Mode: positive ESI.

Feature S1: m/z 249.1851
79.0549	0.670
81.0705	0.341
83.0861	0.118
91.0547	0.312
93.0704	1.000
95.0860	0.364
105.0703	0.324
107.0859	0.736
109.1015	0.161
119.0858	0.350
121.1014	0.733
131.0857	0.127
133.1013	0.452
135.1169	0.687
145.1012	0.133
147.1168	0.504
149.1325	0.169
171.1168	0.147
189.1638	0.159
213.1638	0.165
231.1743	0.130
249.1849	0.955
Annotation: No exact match. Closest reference: FA 18:3;O ([M+H-H2O]+ 277.2162), shifted by -28.0313 (-C2H4). That gives C16H25O2+. Treat the relationship as a lead only. Elutes at 5.2 min.
Peaks:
  79.0549 C6H7+
  81.0705 C6H9+
  83.0861 C6H11+
  91.0547 C7H7+
  93.0704 C7H9+
  95.0860 C7H11+
  105.0703 C8H9+
  107.0859 C8H11+
  109.1015 C8H13+
  119.0858 C9H11+
  121.1014 C9H13+
  131.0857 C10H11+
  133.1013 C10H13+
  135.1169 C10H15+
  145.1012 C11H13+
  147.1168 C11H15+
  149.1325 C11H17+
  171.1168 C13H15+
  213.1638 C16H21+
  231.1743 C16H23O+
  249.1849 C16H25O2+ precursor

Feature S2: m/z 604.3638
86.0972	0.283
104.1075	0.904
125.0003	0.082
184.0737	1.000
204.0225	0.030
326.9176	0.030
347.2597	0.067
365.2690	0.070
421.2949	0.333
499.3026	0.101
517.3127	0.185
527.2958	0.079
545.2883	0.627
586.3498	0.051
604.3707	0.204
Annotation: Ion formula C30H55NO9P+; adduct and structure open. Class: Glycerophospholipids. Confidence 0.93. Elutes at 5.2 min.
Peaks:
  86.0972 C5H12N+
  104.1075 C5H14NO+
  125.0003 C2H6O4P+
  184.0737 C5H15NO4P+
  347.2597 C22H35O3+
  365.2690 C22H37O4+
  421.2949 C25H41O5+
  499.3026 C23H48O9P+
  545.2883 C27H46O9P+
  586.3498 C30H53NO8P+

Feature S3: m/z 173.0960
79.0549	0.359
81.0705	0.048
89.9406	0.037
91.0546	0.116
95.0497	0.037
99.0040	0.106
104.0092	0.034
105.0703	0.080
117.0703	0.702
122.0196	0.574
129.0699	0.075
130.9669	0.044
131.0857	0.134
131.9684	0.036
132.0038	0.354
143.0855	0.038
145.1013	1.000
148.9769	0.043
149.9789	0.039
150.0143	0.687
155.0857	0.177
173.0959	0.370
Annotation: Ion formula C12H13O+; adduct and structure open. Confidence 0.98. Elutes at 5.6 min.
Peaks:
  79.0549 C6H7+
  81.0705 C6H9+
  91.0546 C7H7+
  105.0703 C8H9+
  117.0703 C9H9+
  129.0699 C10H9+
  131.0857 C10H11+
  145.1013 C11H13+
  155.0857 C12H11+
  173.0959 C12H13O+ precursor

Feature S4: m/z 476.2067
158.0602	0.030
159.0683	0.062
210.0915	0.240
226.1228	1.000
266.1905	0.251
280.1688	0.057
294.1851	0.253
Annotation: Ion formula probably C28H30NO6+. Confidence 0.61. Elutes at 5.4 min.
Peaks:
  210.0915 C14H12NO+
  226.1228 C15H16NO+
  266.1905 C19H24N+
  294.1851 C20H24NO+

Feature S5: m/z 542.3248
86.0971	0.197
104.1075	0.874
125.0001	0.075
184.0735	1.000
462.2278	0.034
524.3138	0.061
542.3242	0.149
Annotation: lysophosphatidylcholine; LPC 20:5; C28H48NO7P; [M+H]+. Elutes at 5.3 min.
Peaks:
  86.0971 C5H12N+
  104.1075 C5H14NO+
  125.0001 C2H6O4P+
  184.0735 C5H15NO4P+
  524.3138 C28H47NO6P+
  542.3242 C28H49NO7P+ precursor

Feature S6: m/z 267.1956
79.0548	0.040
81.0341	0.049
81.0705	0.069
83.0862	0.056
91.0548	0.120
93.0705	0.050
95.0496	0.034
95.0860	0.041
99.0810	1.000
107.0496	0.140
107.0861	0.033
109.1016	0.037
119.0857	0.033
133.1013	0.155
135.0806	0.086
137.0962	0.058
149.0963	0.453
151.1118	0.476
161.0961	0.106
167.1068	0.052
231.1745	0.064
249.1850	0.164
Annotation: Ion formula C16H27O3+; adduct and structure open. Confidence 0.99. Elutes at 5.6 min.
Peaks:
  81.0341 C5H5O+
  81.0705 C6H9+
  83.0862 C6H11+
  91.0548 C7H7+
  93.0705 C7H9+
  95.0860 C7H11+
  99.0810 C6H11O+
  107.0496 C7H7O+
  133.1013 C10H13+
  135.0806 C9H11O+
  137.0962 C9H13O+
  149.0963 C10H13O+
  151.1118 C10H15O+
  167.1068 C10H15O2+
  231.1745 C16H23O+
  249.1850 C16H25O2+

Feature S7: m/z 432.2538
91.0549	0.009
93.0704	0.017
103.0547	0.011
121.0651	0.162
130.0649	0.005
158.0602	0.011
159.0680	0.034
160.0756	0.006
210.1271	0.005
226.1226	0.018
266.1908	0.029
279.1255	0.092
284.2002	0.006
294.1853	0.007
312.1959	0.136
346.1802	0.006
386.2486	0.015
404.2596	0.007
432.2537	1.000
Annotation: Ion formula probably C28H34NO3+. Confidence 0.67. Elutes at 5.2 min.
Peaks:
  91.0549 C7H7+
  93.0704 C7H9+
  103.0547 C8H7+
  121.0651 C8H9O+
  158.0602 C10H8NO+
  159.0680 C10H9NO+•
  226.1226 C15H16NO+
  266.1908 C19H24N+
  279.1255 C18H17NO2+•
  294.1853 C20H24NO+
  312.1959 C20H26NO2+
  386.2486 C27H32NO+
  404.2596 C27H34NO2+
  432.2537 C28H34NO3+ precursor

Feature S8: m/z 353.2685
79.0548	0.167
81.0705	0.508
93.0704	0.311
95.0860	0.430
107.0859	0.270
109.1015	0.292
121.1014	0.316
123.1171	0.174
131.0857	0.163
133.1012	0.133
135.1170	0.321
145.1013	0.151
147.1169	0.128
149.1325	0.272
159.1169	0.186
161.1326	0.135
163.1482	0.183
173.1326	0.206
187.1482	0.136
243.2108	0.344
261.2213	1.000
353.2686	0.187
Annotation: Ion formula C21H37O4+; adduct and structure open. Class: Fatty Acyls. Confidence 1.00. Elutes at 5.7 min.
Peaks:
  79.0548 C6H7+
  81.0705 C6H9+
  93.0704 C7H9+
  95.0860 C7H11+
  107.0859 C8H11+
  109.1015 C8H13+
  121.1014 C9H13+
  123.1171 C9H15+
  131.0857 C10H11+
  133.1012 C10H13+
  135.1170 C10H15+
  145.1013 C11H13+
  147.1169 C11H15+
  149.1325 C11H17+
  159.1169 C12H15+
  161.1326 C12H17+
  163.1482 C12H19+
  173.1326 C13H17+
  187.1482 C14H19+
  243.2108 C18H27+
  261.2213 C18H29O+
  353.2686 C21H37O4+ precursor

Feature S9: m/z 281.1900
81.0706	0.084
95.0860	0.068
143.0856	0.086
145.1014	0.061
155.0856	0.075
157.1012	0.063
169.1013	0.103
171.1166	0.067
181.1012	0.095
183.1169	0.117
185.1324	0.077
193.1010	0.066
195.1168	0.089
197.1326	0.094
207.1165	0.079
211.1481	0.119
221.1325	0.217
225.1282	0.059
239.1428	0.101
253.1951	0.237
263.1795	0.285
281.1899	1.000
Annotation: Ion formula C20H25O+; adduct and structure open. Confidence 0.94. Elutes at 5.6 min.
Peaks:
  81.0706 C6H9+
  95.0860 C7H11+
  143.0856 C11H11+
  145.1014 C11H13+
  155.0856 C12H11+
  157.1012 C12H13+
  169.1013 C13H13+
  171.1166 C13H15+
  181.1012 C14H13+
  183.1169 C14H15+
  185.1324 C14H17+
  193.1010 C15H13+
  195.1168 C15H15+
  197.1326 C15H17+
  207.1165 C16H15+
  211.1481 C16H19+
  221.1325 C17H17+
  225.1282 C16H17O+
  239.1428 C17H19O+
  253.1951 C19H25+
  263.1795 C20H23+
  281.1899 C20H25O+ precursor

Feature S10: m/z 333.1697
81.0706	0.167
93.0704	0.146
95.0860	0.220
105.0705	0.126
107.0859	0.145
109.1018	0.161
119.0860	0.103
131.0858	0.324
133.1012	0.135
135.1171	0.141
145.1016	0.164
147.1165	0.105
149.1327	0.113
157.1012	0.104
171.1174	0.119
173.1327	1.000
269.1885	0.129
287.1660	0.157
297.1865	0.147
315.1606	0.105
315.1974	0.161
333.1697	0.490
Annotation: Ion formula C19H25O5+; adduct and structure open. Confidence 0.99. Elutes at 5.1 min.
Peaks:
  81.0706 C6H9+
  93.0704 C7H9+
  95.0860 C7H11+
  105.0705 C8H9+
  107.0859 C8H11+
  109.1018 C8H13+
  119.0860 C9H11+
  131.0858 C10H11+
  133.1012 C10H13+
  135.1171 C10H15+
  145.1016 C11H13+
  147.1165 C11H15+
  149.1327 C11H17+
  157.1012 C12H13+
  171.1174 C13H15+
  173.1327 C13H17+
  287.1660 C18H23O3+
  315.1606 C19H23O4+
  333.1697 C19H25O5+ precursor

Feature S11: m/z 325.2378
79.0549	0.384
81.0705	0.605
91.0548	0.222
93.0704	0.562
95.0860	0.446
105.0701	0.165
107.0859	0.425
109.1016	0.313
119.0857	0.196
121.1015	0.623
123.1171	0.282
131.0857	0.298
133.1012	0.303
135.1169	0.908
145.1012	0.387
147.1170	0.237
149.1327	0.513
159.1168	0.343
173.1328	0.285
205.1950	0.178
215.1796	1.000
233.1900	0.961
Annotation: Ion formula C19H33O4+; adduct and structure open. Confidence 1.00. Elutes at 5.1 min.
Peaks:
  79.0549 C6H7+
  81.0705 C6H9+
  91.0548 C7H7+
  93.0704 C7H9+
  95.0860 C7H11+
  105.0701 C8H9+
  107.0859 C8H11+
  109.1016 C8H13+
  119.0857 C9H11+
  121.1015 C9H13+
  123.1171 C9H15+
  131.0857 C10H11+
  133.1012 C10H13+
  135.1169 C10H15+
  145.1012 C11H13+
  147.1170 C11H15+
  149.1327 C11H17+
  159.1168 C12H15+
  173.1328 C13H17+
  205.1950 C15H25+
  215.1796 C16H23+
  233.1900 C16H25O+

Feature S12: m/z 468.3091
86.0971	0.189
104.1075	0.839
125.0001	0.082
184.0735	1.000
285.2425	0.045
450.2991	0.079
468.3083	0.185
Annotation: Fragments are those of a lysophosphatidylcholine. Mass fits LPC 14:0, C22H46NO7P, as [M+H]+. Elutes at 5.2 min.
Peaks:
  86.0971 C5H12N+
  104.1075 C5H14NO+
  125.0001 C2H6O4P+
  184.0735 C5H15NO4P+
  285.2425 C17H33O3+
  450.2991 C22H45NO6P+
  468.3083 C22H47NO7P+ precursor

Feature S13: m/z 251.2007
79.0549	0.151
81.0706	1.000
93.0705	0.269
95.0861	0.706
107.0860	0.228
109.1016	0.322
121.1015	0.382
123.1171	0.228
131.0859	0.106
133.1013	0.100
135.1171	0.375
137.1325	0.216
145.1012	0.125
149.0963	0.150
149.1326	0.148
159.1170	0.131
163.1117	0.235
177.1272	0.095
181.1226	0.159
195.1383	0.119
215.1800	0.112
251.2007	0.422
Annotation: Ion formula C16H27O2+; adduct and structure open. Confidence 1.00. Elutes at 5.5 min.
Peaks:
  79.0549 C6H7+
  81.0706 C6H9+
  93.0705 C7H9+
  95.0861 C7H11+
  107.0860 C8H11+
  109.1016 C8H13+
  121.1015 C9H13+
  123.1171 C9H15+
  131.0859 C10H11+
  133.1013 C10H13+
  135.1171 C10H15+
  137.1325 C10H17+
  149.0963 C10H13O+
  149.1326 C11H17+
  163.1117 C11H15O+
  177.1272 C12H17O+
  181.1226 C11H17O2+
  195.1383 C12H19O2+
  215.1800 C16H23+
  251.2007 C16H27O2+ precursor

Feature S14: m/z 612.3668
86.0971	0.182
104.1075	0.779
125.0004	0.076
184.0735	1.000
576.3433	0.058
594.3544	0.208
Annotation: Lipid: PC 24:5 (C32H54NO8P, [M+H]+). Sum composition; the individual chains are not resolved. Elutes at 5.1 min.
Peaks:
  86.0971 C5H12N+
  104.1075 C5H14NO+
  125.0004 C2H6O4P+
  184.0735 C5H15NO4P+

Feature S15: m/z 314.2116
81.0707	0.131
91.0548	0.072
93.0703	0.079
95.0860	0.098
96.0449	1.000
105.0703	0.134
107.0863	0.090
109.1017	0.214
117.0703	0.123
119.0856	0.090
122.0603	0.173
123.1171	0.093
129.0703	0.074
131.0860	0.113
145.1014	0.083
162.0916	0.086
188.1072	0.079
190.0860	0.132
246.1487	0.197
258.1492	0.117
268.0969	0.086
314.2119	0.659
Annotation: Ion formula C20H28NO2+; adduct and structure open. Confidence 0.97. Elutes at 5.3 min.
Peaks:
  81.0707 C6H9+
  91.0548 C7H7+
  93.0703 C7H9+
  95.0860 C7H11+
  96.0449 C5H6NO+
  105.0703 C8H9+
  107.0863 C8H11+
  109.1017 C8H13+
  117.0703 C9H9+
  119.0856 C9H11+
  122.0603 C7H8NO+
  123.1171 C9H15+
  129.0703 C10H9+
  131.0860 C10H11+
  145.1014 C11H13+
  162.0916 C10H12NO+
  188.1072 C12H14NO+
  190.0860 C11H12NO2+
  246.1487 C15H20NO2+
  258.1492 C16H20NO2+
  314.2119 C20H28NO2+ precursor

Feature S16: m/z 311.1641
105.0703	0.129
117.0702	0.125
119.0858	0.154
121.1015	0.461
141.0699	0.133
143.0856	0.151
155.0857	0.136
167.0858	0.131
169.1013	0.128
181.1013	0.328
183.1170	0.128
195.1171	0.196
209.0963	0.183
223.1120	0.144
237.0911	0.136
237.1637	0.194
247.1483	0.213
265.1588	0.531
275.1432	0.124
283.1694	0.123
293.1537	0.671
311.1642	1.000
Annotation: Ion formula C20H23O3+; adduct and structure open. Confidence 1.00. Elutes at 5.3 min.
Peaks:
  105.0703 C8H9+
  117.0702 C9H9+
  119.0858 C9H11+
  121.1015 C9H13+
  141.0699 C11H9+
  143.0856 C11H11+
  155.0857 C12H11+
  167.0858 C13H11+
  169.1013 C13H13+
  181.1013 C14H13+
  183.1170 C14H15+
  195.1171 C15H15+
  209.0963 C15H13O+
  223.1120 C16H15O+
  237.0911 C16H13O2+
  237.1637 C18H21+
  247.1483 C19H19+
  265.1588 C19H21O+
  275.1432 C20H19O+
  283.1694 C19H23O2+
  293.1537 C20H21O2+
  311.1642 C20H23O3+ precursor

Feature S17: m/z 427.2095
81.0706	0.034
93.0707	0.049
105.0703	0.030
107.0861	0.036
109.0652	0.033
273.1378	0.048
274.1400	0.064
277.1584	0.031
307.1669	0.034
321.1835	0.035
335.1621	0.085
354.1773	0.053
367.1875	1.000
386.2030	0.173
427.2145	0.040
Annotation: Ion C23H32NaO6+, likely [M+Na]+ of C23H32O6; structure open. Confidence 0.93. Elutes at 5.6 min.
Peaks:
  93.0707 C7H9+
  335.1621 C20H24NaO3+
  367.1875 C21H28NaO4+
  427.2145 C23H32NaO6+ precursor
Possible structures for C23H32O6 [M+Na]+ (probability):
  0.07 Heptemerone C, COC1C(=O)C2(O)c3occ4c3C(C)(CCC4OC(C)=O)CCC2(C)C1C(C)C
  0.03 16-Acetoxy-7alpha-methoxyroyleanone, COC1CC2C(C)(C)CCCC2(C)C2=C1C(O)=C(C(C)COC(C)=O)C(=O)C2=O
  0.90 other

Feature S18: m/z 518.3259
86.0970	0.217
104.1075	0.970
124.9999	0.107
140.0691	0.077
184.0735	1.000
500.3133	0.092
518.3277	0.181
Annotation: lysophosphatidylcholine; LPC 18:3; C26H48NO7P; [M+H]+. The chain is known only by its carbons and double bonds. Elutes at 5.3 min.
Peaks:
  86.0970 C5H12N+
  104.1075 C5H14NO+
  124.9999 C2H6O4P+
  184.0735 C5H15NO4P+
  500.3133 C26H47NO6P+
  518.3277 C26H49NO7P+ precursor

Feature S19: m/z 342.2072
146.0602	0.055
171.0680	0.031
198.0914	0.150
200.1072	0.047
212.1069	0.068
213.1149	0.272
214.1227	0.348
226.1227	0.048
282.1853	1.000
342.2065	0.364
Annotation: Ion formula C21H28NO3+; adduct and structure open. Confidence 0.99. Elutes at 5.6 min.
Peaks:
  146.0602 C9H8NO+
  198.0914 C13H12NO+
  200.1072 C13H14NO+
  212.1069 C14H14NO+
  213.1149 C14H15NO+•
  214.1227 C14H16NO+
  226.1227 C15H16NO+
  282.1853 C19H24NO+
  342.2065 C21H28NO3+ precursor

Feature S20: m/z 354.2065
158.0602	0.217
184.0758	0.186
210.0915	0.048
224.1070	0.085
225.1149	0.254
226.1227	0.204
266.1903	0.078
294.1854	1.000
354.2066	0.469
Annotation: Ion formula C22H28NO3+; adduct and structure open. Confidence 1.00. Elutes at 5.6 min.
Peaks:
  158.0602 C10H8NO+
  184.0758 C12H10NO+
  210.0915 C14H12NO+
  224.1070 C15H14NO+
  225.1149 C15H15NO+•
  226.1227 C15H16NO+
  266.1903 C19H24N+
  294.1854 C20H24NO+
  354.2066 C22H28NO3+ precursor

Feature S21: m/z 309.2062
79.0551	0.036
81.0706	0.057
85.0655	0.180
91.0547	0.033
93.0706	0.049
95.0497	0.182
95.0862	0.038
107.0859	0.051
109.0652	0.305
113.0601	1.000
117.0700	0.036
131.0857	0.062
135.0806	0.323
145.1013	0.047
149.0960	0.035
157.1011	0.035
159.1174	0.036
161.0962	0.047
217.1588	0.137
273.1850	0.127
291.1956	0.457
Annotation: Ion formula C18H29O4+; adduct and structure open. Confidence 0.97. Elutes at 5.2 min.
Peaks:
  81.0706 C6H9+
  85.0655 C5H9O+
  93.0706 C7H9+
  95.0497 C6H7O+
  107.0859 C8H11+
  109.0652 C7H9O+
  113.0601 C6H9O2+
  131.0857 C10H11+
  135.0806 C9H11O+
  145.1013 C11H13+
  161.0962 C11H13O+
  217.1588 C15H21O+
  273.1850 C18H25O2+
  291.1956 C18H27O3+

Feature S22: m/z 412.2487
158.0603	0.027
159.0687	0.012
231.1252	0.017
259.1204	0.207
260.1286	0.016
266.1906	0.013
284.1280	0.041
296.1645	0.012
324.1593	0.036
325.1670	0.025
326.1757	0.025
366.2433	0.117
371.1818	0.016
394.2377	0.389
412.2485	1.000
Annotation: Ion formula C25H34NO4+; adduct and structure open. Confidence 0.99. Elutes at 5.4 min.
Peaks:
  158.0603 C10H8NO+
  259.1204 C15H17NO3+•
  260.1286 C15H18NO3+
  284.1280 C17H18NO3+
  324.1593 C20H22NO3+
  326.1757 C20H24NO3+
  366.2433 C24H32NO2+
  394.2377 C25H32NO3+
  412.2485 C25H34NO4+ precursor
Possible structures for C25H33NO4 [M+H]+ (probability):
  0.21 CCCCCC(O)C=CC1c2cc(CCCC(=O)O)n(-c3ccccc3)c2CC1O
  0.79 other

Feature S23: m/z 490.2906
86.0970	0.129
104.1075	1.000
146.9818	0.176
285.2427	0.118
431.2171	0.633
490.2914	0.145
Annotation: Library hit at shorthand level: LPC 14:0 | C22H46NO7P | [M+Na]+. Belongs to lysophosphatidylcholine. Elutes at 5.2 min.
Peaks:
  86.0970 C5H12N+
  104.1075 C5H14NO+
  146.9818 C2H5NaO4P+
  285.2427 C17H33O3+
  431.2171 C19H37NaO7P+
  490.2914 C22H46NNaO7P+ precursor

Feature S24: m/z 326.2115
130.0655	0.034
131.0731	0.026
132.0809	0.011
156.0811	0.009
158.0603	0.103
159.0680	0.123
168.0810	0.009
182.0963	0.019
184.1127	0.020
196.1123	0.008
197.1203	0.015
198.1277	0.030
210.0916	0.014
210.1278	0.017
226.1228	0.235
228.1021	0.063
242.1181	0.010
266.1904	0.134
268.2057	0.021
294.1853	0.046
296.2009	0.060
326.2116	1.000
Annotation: Ion formula C21H28NO2+; adduct and structure open. Confidence 0.99. Elutes at 5.5 min.
Peaks:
  130.0655 C9H8N+
  131.0731 C9H9N+•
  132.0809 C9H10N+
  158.0603 C10H8NO+
  159.0680 C10H9NO+•
  182.0963 C13H12N+
  184.1127 C13H14N+
  198.1277 C14H16N+
  210.0916 C14H12NO+
  210.1278 C15H16N+
  226.1228 C15H16NO+
  228.1021 C14H14NO2+
  242.1181 C15H16NO2+
  266.1904 C19H24N+
  268.2057 C19H26N+
  294.1853 C20H24NO+
  296.2009 C20H26NO+
  326.2116 C21H28NO2+ precursor
Possible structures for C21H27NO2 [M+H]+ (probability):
  0.19 C=CC(C)(C)c1c(C=O)c2cc(CC=C(C)C)ccc2n1COC
  0.81 other

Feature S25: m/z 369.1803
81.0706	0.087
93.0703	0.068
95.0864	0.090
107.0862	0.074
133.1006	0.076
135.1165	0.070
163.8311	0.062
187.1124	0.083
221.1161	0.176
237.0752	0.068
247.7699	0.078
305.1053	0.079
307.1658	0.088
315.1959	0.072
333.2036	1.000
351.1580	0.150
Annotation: Ion C18H31ClNaO4+, likely [M+Na]+ of C18H31ClO4; structure open. Confidence 0.92. Elutes at 5.3 min.
Peaks:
  81.0706 C6H9+
  93.0703 C7H9+
  95.0864 C7H11+
  107.0862 C8H11+
  135.1165 C10H15+
  187.1124 C13H15O+
  221.1161 C11H18NaO3+
  333.2036 C18H30NaO4+

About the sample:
Organism or sample type: Stachytarpheta cayennensis
Mass spectrometer: Q Exactive
Preparation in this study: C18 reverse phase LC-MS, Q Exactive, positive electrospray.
Sample metadata: extract: methanol-water (4:1); method: C18 reverse phase, positive mode, Q Exactive; latitude and longitude as deposited: 21.64 N, 158.07 W; material: plant
Study: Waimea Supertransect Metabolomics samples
